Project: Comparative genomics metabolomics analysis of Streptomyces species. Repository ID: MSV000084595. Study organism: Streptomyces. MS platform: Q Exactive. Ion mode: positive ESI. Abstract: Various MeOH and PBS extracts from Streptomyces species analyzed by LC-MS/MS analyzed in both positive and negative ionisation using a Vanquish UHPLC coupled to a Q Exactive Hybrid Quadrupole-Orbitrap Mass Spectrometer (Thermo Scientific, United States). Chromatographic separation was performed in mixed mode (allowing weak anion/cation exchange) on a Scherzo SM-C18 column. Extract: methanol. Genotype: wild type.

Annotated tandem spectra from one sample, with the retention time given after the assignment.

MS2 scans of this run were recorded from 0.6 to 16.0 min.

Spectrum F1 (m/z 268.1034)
strong (>30%): 152.057 [C5H6N5O+]
medium (5-30%): 83.050 [C5H7O+] 109.029 [C6H5O2+] 120.081 [C8H10N+] 124.040 [C6H6NO2+] 132.081 136.062 [C5H6N5+] 153.041 [C5H5N4O2+] 222.112
weak (<5%): 89.060 [C4H9O2+] 113.060 [C6H9O2+] 117.055 [C5H9O3+]
What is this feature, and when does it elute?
Likely formula C10H13N5O4 ([M+H]+, ion C10H14N5O4+). RT = 256 s

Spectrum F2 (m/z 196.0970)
strong (>30%): 136.076 [C8H10NO+ tyrosine immonium] 137.060 [C8H9O2+ loss of C2H5NO]
medium (5-30%): 91.055 [C7H7+ benzyl/tropylium] 119.049 [C8H7O+ loss of C2H7NO2] 147.044 [C9H7O2+ loss of CH7NO] 179.070 [C10H11O3+ loss of NH3]
Annotation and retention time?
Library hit: Tyrosine methyl ester; C10H13NO3; [M+H]+; COC(=O)C(N)Cc1ccc(O)cc1. Compound class: Organic acids and derivatives > Carboxylic acids and derivatives. RT = 257 s

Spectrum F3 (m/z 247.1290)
strong (>30%): 86.097 [C5H12N+] 88.040 [C3H6NO2+] 98.985 132.102 [C6H14NO2+] 201.123 [C9H17N2O3+ loss of CH2O2]
medium (5-30%): 110.024 [C5H4NO2+] 116.071 [C5H10NO2+] 141.102 [C7H13N2O+] 166.086 [C9H12NO2+ loss of CH7NO3] 173.021 183.077 187.108 [C8H15N2O3+ loss of C2H4O2] 212.092 [C10H14NO4+ loss of H2O + NH3] 247.130 [precursor]
What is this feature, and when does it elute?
[M+H]+ of C10H18N2O5. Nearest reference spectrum aspartylleucine, OC(=O)C(CC(C)C)NC(=O)C(N)CC(=O)O; the fit is partial, so an isomer is as likely. (Organic acids and derivatives / Carboxylic acids and derivatives). RT = 265 s

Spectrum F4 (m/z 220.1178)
strong (>30%): 88.040 [C3H6NO2+] 156.102 [C8H14NO2+ loss of CH2O2 + H2O] 174.113 [C8H16NO3+ loss of CH2O2] 220.118 [precursor]
medium (5-30%): 138.091 [C8H12NO+ loss of CH6O4] 184.097 [C9H14NO3+ loss of 2 H2O]
weak (<5%): 110.097 [C7H12N+]
Identity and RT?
Likely formula C9H17NO5 ([M+H]+, ion C9H18NO5+). Likely class: Carboxylic acids and derivatives. RT = 257 s

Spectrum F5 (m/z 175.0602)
strong (>30%): 111.008 [C5H3O3+ loss of C2H8O2] 129.018 [C5H5O4+ loss of C2H6O] 139.003
medium (5-30%): 71.013 [C3H3O2+] 75.045 [C3H7O2+] 87.008 [C3H3O3+ loss of C4H8O2] 87.045 [C4H7O2+ loss of C3H4O3] 103.039 [C4H7O3+ loss of C3H4O2] 115.003 [C4H3O4+ loss of C3H8O] 115.039 [C5H7O3+ loss of C2H4O2] 157.013 175.060 [precursor]
Which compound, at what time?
Ion formula C7H11O5+; adduct and structure open. RT = 269 s

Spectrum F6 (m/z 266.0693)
strong (>30%): 149.027 [C5H9O3S+] 177.022 [C6H9O4S+ loss of C3H7NO2] 202.017 [C7H8NO4S+ loss of C2H8O2]
medium (5-30%): 107.017 [C3H7O2S+] 113.024 [C5H5O3+] 117.001 [C4H5O2S+] 132.012 [C4H6NO2S+] 136.062 156.011 [C6H6NO2S+] 174.022 [C6H8NO3S+ loss of C3H8O3] 184.006 [C7H6NO3S+ loss of C2H10O3] 220.064 [C8H14NO4S+ loss of CH2O2] 249.043 [C9H13O6S+ loss of NH3] 266.068 [precursor]
Identity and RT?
Likely formula C9H15NO6S ([M+H]+, ion C9H16NO6S+). Likely class: Carboxylic acids and derivatives. RT = 276 s

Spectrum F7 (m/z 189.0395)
strong (>30%): 119.034 [C4H7O4+ loss of C3H2O2] 143.034 [C6H7O4+ loss of CH2O2]
medium (5-30%): 87.008 [C3H3O3+] 101.024 [C4H5O3+ loss of C3H4O3] 129.018 [C5H5O4+ loss of C2H4O2] 165.021
weak (<5%): 85.040
Annotation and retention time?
Likely formula C7H8O6 ([M+H]+, ion C7H9O6+). RT = 283 s.
Structure candidates, most likely first: Homocitric acid, O=C(O)CCC(O)(CC(=O)O)C(=O)O as [M+H-H2O]+: 18% | 2-(4-hydroxy-3-methoxy-5-oxo-2H-furan-2-yl)acetic acid, COC1=C(O)C(=O)OC1CC(=O)O as [M+H]+: 4% | not listed: 78%

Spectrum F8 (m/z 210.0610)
strong (>30%): 129.018 [C5H5O4+ loss of CH7NO3] 147.029 [C5H7O5+ loss of CH5NO2] 157.013 [C6H5O5+ loss of 2 H2O + NH3]
medium (5-30%): 111.009 [C5H3O3+ loss of CH9NO4] 139.003 175.024 [C6H7O6+ loss of H2O + NH3]
Identity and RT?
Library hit: Citric acid; C6H8O7; [M+NH4]+; O=C(O)CC(O)(CC(=O)O)C(=O)O. Regioisomers cannot be ruled out by MS2. (Organic acids and derivatives / Carboxylic acids and derivatives). RT = 265 s

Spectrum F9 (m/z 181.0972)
strong (>30%): 70.066 [C4H8N+] 125.071 [C6H9N2O+ loss of C3H4O] 153.102 [C8H13N2O+ loss of CO] 181.098 [precursor]
medium (5-30%): 79.055 [C6H7+] 84.045 [C4H6NO+ loss of C5H7NO] 86.097 97.076 [C5H9N2+ loss of C4H4O2] 107.049 [C7H7O+ loss of C2H6N2O] 117.055 121.065 [C8H9O+ loss of CH4N2O] 122.068 135.044 [C8H7O2+ loss of CH6N2] 153.139
Which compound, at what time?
Ion formula C9H13N2O2+; adduct and structure open. RT = 246 s

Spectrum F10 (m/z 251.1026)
strong (>30%): 107.050 [C7H7O+] 136.076 [C8H10NO+] 146.060 [C9H8NO+] 223.108 [C11H15N2O3+ loss of CO] 251.102 [precursor]
medium (5-30%): 87.056 [C3H7N2O+] 88.040 [C3H6NO2+] 91.055 [C7H7+] 119.049 [C8H7O+] 145.061 [C5H9N2O3+] 160.076 [C10H10NO+ loss of C2H5NO3] 178.087 [C10H12NO2+ loss of C2H3NO2]
weak (<5%): 233.091
Annotation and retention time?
Likely formula C12H14N2O4 ([M+H]+, ion C12H15N2O4+). Likely class: Carboxylic acids and derivatives. RT = 266 s.
Structure candidates, most likely first: Cyclo-(D-seryl-tyrosyl), O=C1NC(Cc2ccc(O)cc2)C(=O)NC1CO as [M+H]+: 46% | Ser-Tyr, NC(CO)C(=O)NC(Cc1ccc(O)cc1)C(=O)O as [M+H-H2O]+: 5% | not listed: 49%

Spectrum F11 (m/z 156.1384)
strong (>30%): 72.081 [C4H10N+ loss of C5H8O] 86.097 [C5H12N+ loss of C4H6O] 138.128 [C9H16N+ loss of H2O] 156.138 [precursor]
medium (5-30%): 71.050 [C4H7O+ loss of C5H11N] 72.053 82.038 82.066 [C5H8N+ loss of C4H10O] 86.061 [C4H8NO+ loss of C5H10] 96.081 [C6H10N+ loss of C3H8O] 110.060 114.055 120.081 128.071
Annotation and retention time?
Ion formula C9H18NO+; adduct and structure open. RT = 292 s

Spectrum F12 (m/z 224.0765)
strong (>30%): 86.061 143.034 [C6H7O4+ loss of CH7NO3]
medium (5-30%): 101.024 [C4H5O3+] 112.076 119.034 [C4H7O4+] 129.018 [C5H5O4+ loss of C2H9NO3] 158.081 161.045 [C6H9O5+ loss of CH5NO2]
Identity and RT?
Ion formula C7H14NO7+; adduct and structure open. Another ion of the same compound would help confirm this. RT = 277 s

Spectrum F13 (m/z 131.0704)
strong (>30%): 71.050 [C4H7O+ loss of C2H4O2] 95.050 [C6H7O+ loss of 2 H2O] 113.060 [C6H9O2+ loss of H2O]
medium (5-30%): 71.930 85.029 [C4H5O2+ loss of C2H6O] 85.048 85.065 [C5H9O+ loss of CH2O2] 89.060 [C4H9O2+ loss of C2H2O] 89.907 103.055 107.951 125.961 131.070 [precursor]
weak (<5%): 103.039 [C4H7O3+ loss of C2H4]
What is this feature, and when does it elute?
Likely formula C6H10O3 ([M+H]+, ion C6H11O3+). RT = 288 s

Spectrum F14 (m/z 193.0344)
strong (>30%): 129.018 [C5H5O4+ loss of CH2O2 + H2O] 139.003
medium (5-30%): 87.008 [C3H3O3+] 111.008 [C5H3O3+ loss of CH6O4] 157.013 [C6H5O5+ loss of 2 H2O]
weak (<5%): 115.003 [C4H3O4+ loss of C2H6O3] 147.029 [C5H7O5+ loss of CH2O2]
Annotation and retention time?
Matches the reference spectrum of Citric acid. Formula C6H8O7, ion [M+H]+, structure O=C(O)CC(O)(CC(=O)O)C(=O)O. A positional isomer or stereoisomer could give the same spectrum. (Organic acids and derivatives / Carboxylic acids and derivatives). RT = 245 s

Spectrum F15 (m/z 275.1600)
strong (>30%): 86.097 [C5H12N+] 162.076 [C6H12NO4+]
medium (5-30%): 84.045 [C4H6NO+] 116.071 [C5H10NO2+] 130.050 [C5H8NO3+] 202.086 275.160 [precursor]
weak (<5%): 159.092 [C10H11N2+] 184.076
Identity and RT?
Likely formula C12H22N2O5 ([M+H]+, ion C12H23N2O5+). Likely class: Carboxylic acids and derivatives. RT = 261 s

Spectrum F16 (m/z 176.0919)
strong (>30%): 84.045 [C4H6NO+ loss of C3H8O3] 102.055 [C4H8NO2+ loss of C3H6O2] 116.071 [C5H10NO2+ loss of C2H4O2] 130.065 134.081 [C5H12NO3+ loss of C2H2O] 144.066 [C6H10NO3+ loss of CH4O] 158.060
medium (5-30%): 88.040 [C3H6NO2+ loss of C4H8O2] 104.071 [C4H10NO2+ loss of C3H4O2] 106.050 [C3H8NO3+ loss of C4H6O] 126.055 [C6H8NO2+ loss of CH6O2] 130.051 [C5H8NO3+ loss of C2H6O] 158.081 [C7H12NO3+ loss of H2O] 176.093 [precursor]
Identity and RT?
Likely formula C7H13NO4 ([M+H]+, ion C7H14NO4+). RT = 292 s

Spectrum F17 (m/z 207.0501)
strong (>30%): 119.034 [C4H7O4+ loss of C3H4O3] 143.034 [C6H7O4+ loss of CH2O2 + H2O]
medium (5-30%): 101.024 [C4H5O3+] 129.018 [C5H5O4+ loss of C2H6O3]
What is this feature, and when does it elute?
Likely formula C7H10O7 ([M+H]+, ion C7H11O7+). Likely class: Carboxylic acids and derivatives. RT = 281 s.
Structure candidates for C7H10O7 [M+H]+, most likely first: 2-hydroxy-2-(2-methoxy-2-oxoethyl)butanedioic acid, COC(=O)CC(O)(CC(=O)O)C(=O)O: 16% | 3-Hydroxy-3-(methoxycarbonyl)pentanedioic acid, COC(=O)C(O)(CC(=O)O)CC(=O)O: 7% | not listed: 77%

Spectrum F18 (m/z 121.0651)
strong (>30%): 91.055 [C7H7+ loss of CH2O] 93.070 [C7H9+ loss of CO] 103.055 [C8H7+ loss of H2O] 121.065 [precursor]
medium (5-30%): 95.050 [C6H7O+ loss of C2H2]
weak (<5%): 79.055 [C6H7+ loss of C2H2O] 84.960 105.045
Which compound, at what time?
Ion formula C8H9O+; adduct and structure open. RT = 295 s

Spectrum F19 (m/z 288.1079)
strong (>30%): 72.081 [C4H10N+] 84.045 [C4H6NO+] 97.029 [C5H5O2+] 128.071 [C6H10NO2+] 144.066 [C6H10NO3+] 252.087 [C12H14NO5+ loss of 2 H2O]
medium (5-30%): 86.097 [C5H12N+] 109.029 [C6H5O2+] 113.964 156.066 [C7H10NO3+] 164.071 [C9H10NO2+] 185.165 192.066 [C10H10NO3+ loss of C2H8O4] 270.097 [C12H16NO6+ loss of H2O]
What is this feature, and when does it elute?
Ion formula C12H18NO7+; adduct and structure open. RT = 275 s

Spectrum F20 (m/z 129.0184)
strong (>30%): 87.008 [C3H3O3+ loss of C2H2O] 129.018 [precursor]
medium (5-30%): 83.013 [C4H3O2+ loss of CH2O2] 83.050 86.061 105.019 111.008 [C5H3O3+ loss of H2O]
Annotation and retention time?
Ion formula C5H5O4+; adduct and structure open. Possibly formed in the source. RT = 243 s

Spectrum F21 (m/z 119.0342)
strong (>30%): 119.034 [precursor]
medium (5-30%): 87.008 [C3H3O3+ loss of CH4O] 91.055 101.024 [C4H5O3+ loss of H2O]
weak (<5%): 73.029 [C3H5O2+ loss of CH2O2] 73.085 85.029 87.033 102.092 105.019 [C3H5O4+ loss of CH2]
Identity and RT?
Likely formula C4H6O4 ([M+H]+, ion C4H7O4+). Likely class: Carboxylic acids and derivatives. RT = 297 s.
Structure candidates for C4H6O4 [M+H]+, most likely first: 3-Methoxy-3-oxopropanoic acid, COC(=O)CC(=O)O: 31% | not listed: 69%

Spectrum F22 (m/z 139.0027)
strong (>30%): 111.008 [C5H3O3+ loss of CO]
medium (5-30%): 93.045 95.050 111.044 121.029 129.018 139.003 [precursor]
weak (<5%): 83.013 [C4H3O2+ loss of C2O2] 83.050
What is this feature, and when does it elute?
Ion formula C6H3O4+; adduct and structure open. RT = 288 s.
Structure candidates for C6H6O6 [M+H-2H2O]+, most likely first: Aconitic acid, O=C(O)C=C(CC(=O)O)C(=O)O: 30% | not listed: 70%

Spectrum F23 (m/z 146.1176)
strong (>30%): 72.081 [C4H10N+ loss of C3H6O2] 84.045 [C4H6NO+ loss of C3H10O] 86.097 [C5H12N+ loss of C2H4O2]
medium (5-30%): 85.048 86.049
Which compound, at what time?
Ion formula C7H16NO2+; adduct and structure open. Likely class: Carboxylic acids and derivatives. RT = 250 s

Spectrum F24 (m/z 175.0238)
strong (>30%): 111.008 [C5H3O3+ loss of CH2O2 + H2O] 129.018 [C5H5O4+ loss of CH2O2] 139.003
medium (5-30%): 87.008 [C3H3O3+ loss of C3H4O3] 115.003 [C4H3O4+ loss of C2H4O2] 131.069 147.063 157.013 [C6H5O5+ loss of H2O]
weak (<5%): 73.029 [C3H5O2+] 115.039
Identity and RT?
Ion formula C6H7O6+; adduct and structure open. RT = 243 s

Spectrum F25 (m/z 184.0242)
strong (>30%): 156.029 [C6H6NO4+ loss of CO] 184.024 [precursor]
medium (5-30%): 110.024 [C5H4NO2+ loss of C2H2O3] 128.034 [C5H6NO3+ loss of C2O2]
weak (<5%): 166.050
Annotation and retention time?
Ion formula C7H6NO5+; adduct and structure open. RT = 252 s

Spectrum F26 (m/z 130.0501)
strong (>30%): 84.045 [C4H6NO+ loss of CH2O2] 130.050 [precursor]
medium (5-30%): 70.001 70.029 [C3H4NO+ loss of C2H4O2] 70.066 84.081 85.029 [C4H5O2+ loss of CH3NO] 98.024 [C4H4NO2+ loss of CH4O] 113.024 [C5H5O3+ loss of NH3]
Which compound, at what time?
Ion formula C5H8NO3+; adduct and structure open. RT = 293 s

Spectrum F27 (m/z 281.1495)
strong (>30%): 72.081 [C4H10N+ valine immonium]
medium (5-30%): 136.076 [C8H10NO+ tyrosine immonium] 165.054 [C9H9O3+ (piece *C(Cc1ccc(O)cc1)C(=O)O)] 182.081 [C9H12NO3+ (piece *NC(Cc1ccc(O)cc1)C(=O)O)]
weak (<5%): 281.149 [precursor]
Annotation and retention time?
[M+H]+ of Val-Tyr (C14H20N2O4); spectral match. CC(C)C(N)C(=O)NC(Cc1ccc(O)cc1)C(=O)O. RT = 268 s

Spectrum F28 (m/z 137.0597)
strong (>30%): 137.060 [precursor]
medium (5-30%): 79.055 [C6H7+ loss of C2H2O2] 81.034 [C5H5O+ loss of C3H4O] 81.071 [C6H9+ loss of C2O2] 91.055 [C7H7+ loss of CH2O2] 92.058 94.042 [C6H6O+•] 95.050 [C6H7O+ loss of C2H2O] 107.050 [C7H7O+ loss of CH2O] 109.065 [C7H9O+ loss of CO] 119.049 [C8H7O+ loss of H2O] 121.029 [C7H5O2+ loss of CH4] 122.037 [C7H6O2+•] 127.039
What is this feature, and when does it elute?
Ion formula C8H9O2+; adduct and structure open. Likely class: Benzene and substituted derivatives. RT = 259 s
